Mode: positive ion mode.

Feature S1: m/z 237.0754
[91.054,97] (C7H7+)
[103.054,95] (C8H7+)
[118.042,81] (C8H6O+•)
[121.029,168] (C7H5O2+)
[146.036,174] (C9H6O2+•)
[147.045,101] (C9H7O2+)
[179.035,92] (C9H7O4+)
[189.055,136] (C11H9O3+)
[207.065,117] (C11H11O4+)
[237.076,999] (precursor)
Call: Formula C12H12O5 ([M+H]+), rings plus double bonds: 7. No structure assigned. Retention 4.9 min.

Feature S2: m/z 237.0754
[91.054,59] (C7H7+)
[121.028,92] (C7H5O2+)
[146.036,109] (C9H6O2+•)
[147.045,58] (C9H7O2+)
[161.023,74] (C9H5O3+)
[189.055,131] (C11H9O3+)
[191.071,99] (C11H11O3+)
[207.065,75] (C11H11O4+)
[219.065,74] (C12H11O4+)
[237.076,999] (precursor)
Call: Likely formula C12H12O5 ([M+H]+, ion C12H13O5+). Retention 4.9 min.

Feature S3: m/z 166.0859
[77.038,274] (C6H5+)
[81.057,58]
[91.054,207] (C7H7+)
[93.067,69]
[103.054,262] (C8H7+)
[104.055,58]
[107.050,107] (C7H7O+)
[109.075,58]
[120.081,999] (C8H10N+)
[121.083,76]
Call: Ion formula C9H12NO2+; adduct and structure open. Retention 5.1 min.

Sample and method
Species: Penicillium citrinum
Mass spectrometer: impact II
Preparation in this study: Fungal extracts analyzed on a Bruker Impact II QTOF mass spectrometer.
Study design: A set of extracts from Amazonian fungal strains (endophytes, soil and sediment fungi) analyzed by LC-MS on an Impact II instrument. Runs are different species, with no treatment groups.
Sample: material: fungal extract
Study: Set of Amazonian fungal strains part 3
